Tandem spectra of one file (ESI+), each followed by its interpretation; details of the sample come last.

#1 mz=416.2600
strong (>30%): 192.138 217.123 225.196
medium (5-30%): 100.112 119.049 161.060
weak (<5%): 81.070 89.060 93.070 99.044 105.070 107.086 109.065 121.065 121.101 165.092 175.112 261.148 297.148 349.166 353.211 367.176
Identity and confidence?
No confident match or formula. Retention 8.5 min.

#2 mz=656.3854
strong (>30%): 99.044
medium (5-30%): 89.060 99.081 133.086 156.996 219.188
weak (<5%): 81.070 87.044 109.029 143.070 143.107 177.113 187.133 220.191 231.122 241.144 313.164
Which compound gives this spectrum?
C30H58NO14+; most likely C30H54O14 as [M+NH4]+. No structure assigned. Class: Carboxylic acids and derivatives. Estimated probability 0.97. Retention 8.5 min.
Peaks:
- 143.107 C8H15O2+
- 143.070 C7H11O3+
- 133.086 C6H13O3+
- 99.081 C6H11O+
- 99.044 C5H7O2+
- 89.060 C4H9O2+

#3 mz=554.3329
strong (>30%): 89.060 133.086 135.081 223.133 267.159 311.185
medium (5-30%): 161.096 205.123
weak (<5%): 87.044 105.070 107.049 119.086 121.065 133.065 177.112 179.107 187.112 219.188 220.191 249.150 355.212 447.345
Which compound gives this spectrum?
C29H48NO9+; most likely C29H44O9 as [M+NH4]+. No structure assigned. Class: Benzene and substituted derivatives. Estimated probability 0.98. Retention 8.5 min.
Possible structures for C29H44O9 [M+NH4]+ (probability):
- CC(C)(c1ccc(OCCOCCOCCO)cc1)c1ccc(OCCOCCOCCOCCO)cc1 (in silico), p=0.16
- CC(C)(c1ccc(OCCOCCOCCO)cc1)c1ccc(OCCOCCOCCO)c(CCO)c1, p=0.06
- none of these, p=0.78
Peaks:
- 311.185 C17H27O5+
- 267.159 C15H23O4+
- 223.133 C13H19O3+
- 205.123 C13H17O2+
- 177.112 C8H17O4+
- 161.096 C11H13O+
- 135.081 C9H11O+
- 133.086 C6H13O3+
- 133.065 C9H9O+
- 89.060 C4H9O2+

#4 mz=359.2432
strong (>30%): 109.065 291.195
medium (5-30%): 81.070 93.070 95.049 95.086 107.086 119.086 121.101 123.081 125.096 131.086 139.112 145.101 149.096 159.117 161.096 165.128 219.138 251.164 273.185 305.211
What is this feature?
C19H35O6+; most likely C19H34O6 as [M+H]+. No structure assigned. Class: Fatty Acyls. Estimated probability 0.96. Retention 8.6 min.
Peaks:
- 305.211 C19H29O3+ (loss of 3 H2O)
- 291.195 C18H27O3+ (loss of CH8O3)
- 273.185 C18H25O2+ (loss of CH10O4)
- 165.128 C11H17O+
- 161.096 C11H13O+
- 159.117 C12H15+
- 149.096 C10H13O+
- 145.101 C11H13+
- 139.112 C9H15O+
- 131.086 C10H11+
- 125.096 C8H13O+
- 123.081 C8H11O+
- 121.101 C9H13+
- 119.086 C9H11+
- 109.065 C7H9O+
- 107.086 C8H11+
- 95.086 C7H11+
- 95.049 C6H7O+
- 93.070 C7H9+
- 81.070 C6H9+

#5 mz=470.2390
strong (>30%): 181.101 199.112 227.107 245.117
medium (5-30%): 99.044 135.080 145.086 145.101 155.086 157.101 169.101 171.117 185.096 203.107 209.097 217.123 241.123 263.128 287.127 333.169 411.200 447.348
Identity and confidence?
Ion formula C23H36NO9+; adduct and structure open. Class: Prenol lipids. Estimated probability 1.00. Retention 8.6 min.
Peaks:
- 411.200 C21H31O8+ (loss of C2H5NO)
- 333.169 C19H25O5+
- 263.128 C15H19O4+
- 245.117 C15H17O3+
- 241.123 C16H17O2+
- 227.107 C15H15O2+
- 217.123 C14H17O2+
- 209.097 C15H13O+
- 203.107 C13H15O2+
- 199.112 C14H15O+
- 185.096 C13H13O+
- 181.101 C14H13+
- 171.117 C13H15+
- 169.101 C13H13+
- 157.101 C12H13+
- 155.086 C12H11+
- 145.101 C11H13+
- 145.086 C7H13O3+
- 135.080 C9H11O+
- 99.044 C5H7O2+

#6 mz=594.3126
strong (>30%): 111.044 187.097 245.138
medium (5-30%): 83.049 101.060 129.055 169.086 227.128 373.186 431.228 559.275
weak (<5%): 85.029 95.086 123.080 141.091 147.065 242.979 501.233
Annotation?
C27H48NO13+; most likely C27H44O13 as [M+NH4]+. No structure assigned. Estimated probability 0.98. Retention 8.6 min.
Peaks:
- 559.275 C27H43O12+ (loss of H2O + NH3)
- 431.228 C21H35O9+
- 373.186 C18H29O8+
- 245.138 C12H21O5+
- 227.128 C12H19O4+
- 187.097 C9H15O4+
- 169.086 C9H13O3+
- 129.055 C6H9O3+
- 111.044 C6H7O2+
- 101.060 C5H9O2+
- 83.049 C5H7O+

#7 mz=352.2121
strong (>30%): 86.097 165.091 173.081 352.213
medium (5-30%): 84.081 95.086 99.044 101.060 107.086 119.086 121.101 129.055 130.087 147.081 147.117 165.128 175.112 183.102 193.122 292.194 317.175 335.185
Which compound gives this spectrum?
Ion formula C19H30NO5+; adduct and structure open. Class: Carboxylic acids and derivatives. Estimated probability 1.00. Retention 8.7 min.
Peaks:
- 352.213 precursor
- 335.185 C19H27O5+ (loss of NH3)
- 317.175 C19H25O4+ (loss of H2O + NH3)
- 193.122 C12H17O2+
- 183.102 C10H15O3+
- 175.112 C12H15O+
- 173.081 C8H13O4+
- 165.128 C11H17O+
- 165.091 C10H13O2+
- 147.117 C11H15+
- 147.081 C10H11O+
- 130.087 C6H12NO2+
- 129.055 C6H9O3+
- 121.101 C9H13+
- 119.086 C9H11+
- 107.086 C8H11+
- 101.060 C5H9O2+
- 99.044 C5H7O2+
- 95.086 C7H11+
- 86.097 C5H12N+
- 84.081 C5H10N+

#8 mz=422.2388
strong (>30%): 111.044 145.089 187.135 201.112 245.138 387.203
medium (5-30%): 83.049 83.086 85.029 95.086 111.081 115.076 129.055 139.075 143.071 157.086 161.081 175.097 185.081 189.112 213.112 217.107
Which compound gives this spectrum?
Ion formula C19H36NO9+; adduct and structure open. Estimated probability 1.00. Retention 8.7 min.
Peaks:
- 387.203 C19H31O8+ (loss of H2O + NH3)
- 245.138 C12H21O5+
- 217.107 C10H17O5+
- 213.112 C11H17O4+
- 201.112 C10H17O4+
- 189.112 C9H17O4+
- 187.135 C13H17N+•
- 185.081 C9H13O4+
- 175.097 C8H15O4+
- 161.081 C7H13O4+
- 157.086 C8H13O3+
- 143.071 C7H11O3+
- 139.075 C8H11O2+
- 129.055 C6H9O3+
- 115.076 C6H11O2+
- 111.081 C7H11O+
- 111.044 C6H7O2+
- 95.086 C7H11+
- 85.029 C4H5O2+
- 83.086 C6H11+
- 83.049 C5H7O+

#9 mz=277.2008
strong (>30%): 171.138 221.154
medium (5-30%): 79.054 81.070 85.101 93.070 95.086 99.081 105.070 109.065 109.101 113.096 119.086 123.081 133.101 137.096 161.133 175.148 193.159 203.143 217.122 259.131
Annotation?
C14H29O5+; most likely C14H28O5 as [M+H]+. No structure assigned. Estimated probability 0.96. Retention 8.7 min.
Peaks:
- 193.159 C13H21O+ (loss of CH8O4)
- 175.148 C13H19+
- 171.138 C10H19O2+
- 161.133 C12H17+
- 137.096 C9H13O+
- 133.101 C10H13+
- 123.081 C8H11O+
- 119.086 C9H11+
- 113.096 C7H13O+
- 109.101 C8H13+
- 109.065 C7H9O+
- 105.070 C8H9+
- 99.081 C6H11O+
- 95.086 C7H11+
- 93.070 C7H9+
- 85.101 C6H13+
- 81.070 C6H9+
- 79.054 C6H7+

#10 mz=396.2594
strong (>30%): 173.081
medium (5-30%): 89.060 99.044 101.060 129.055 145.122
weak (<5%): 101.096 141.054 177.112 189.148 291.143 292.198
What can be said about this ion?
C18H38NO8+; most likely C18H34O8 as [M+NH4]+. No structure assigned. Estimated probability 1.00. Retention 8.7 min.
Possible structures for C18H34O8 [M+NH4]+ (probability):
- CCCCOCCOCCOCCOCCOC(=O)CCCC(=O)OC (in silico), p=0.19
- none of these, p=0.81
Peaks:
- 173.081 C8H13O4+
- 145.122 C8H17O2+
- 129.055 C6H9O3+
- 101.060 C5H9O2+
- 99.044 C5H7O2+
- 89.060 C4H9O2+

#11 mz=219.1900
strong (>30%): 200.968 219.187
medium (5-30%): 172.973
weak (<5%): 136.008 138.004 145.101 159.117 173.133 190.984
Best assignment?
Unassigned. Retention 8.7 min.

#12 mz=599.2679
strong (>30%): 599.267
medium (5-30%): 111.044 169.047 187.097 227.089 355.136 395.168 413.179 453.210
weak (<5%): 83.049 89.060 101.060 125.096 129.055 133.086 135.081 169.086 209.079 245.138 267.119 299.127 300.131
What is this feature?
C27H44NaO13+; most likely C27H44O13 as [M+Na]+. No structure assigned. Class: Carboxylic acids and derivatives. Estimated probability 0.98. Retention 8.7 min.
Peaks:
- 599.267 precursor
- 453.210 C21H34NaO9+
- 413.179 C18H30NaO9+
- 395.168 C18H28NaO8+
- 355.136 C15H24NaO8+
- 299.127 C18H19O4+
- 245.138 C12H21O5+
- 227.089 C9H16NaO5+
- 209.079 C9H14NaO4+
- 187.097 C9H15O4+
- 169.086 C9H13O3+
- 169.047 C6H10NaO4+
- 135.081 C9H11O+
- 133.086 C6H13O3+
- 129.055 C6H9O3+
- 125.096 C8H13O+
- 111.044 C6H7O2+
- 101.060 C5H9O2+
- 89.060 C4H9O2+
- 83.049 C5H7O+

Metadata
Source given for the study: environmental samples
Mass spectrometer: Q Exactive
Preparation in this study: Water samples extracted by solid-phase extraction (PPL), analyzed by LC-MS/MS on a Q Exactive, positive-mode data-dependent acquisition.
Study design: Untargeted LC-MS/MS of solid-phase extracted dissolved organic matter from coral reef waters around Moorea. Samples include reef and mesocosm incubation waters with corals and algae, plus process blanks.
Extract: solid-phase extraction (PPL)
Setting: coral reef, Moorea
Material: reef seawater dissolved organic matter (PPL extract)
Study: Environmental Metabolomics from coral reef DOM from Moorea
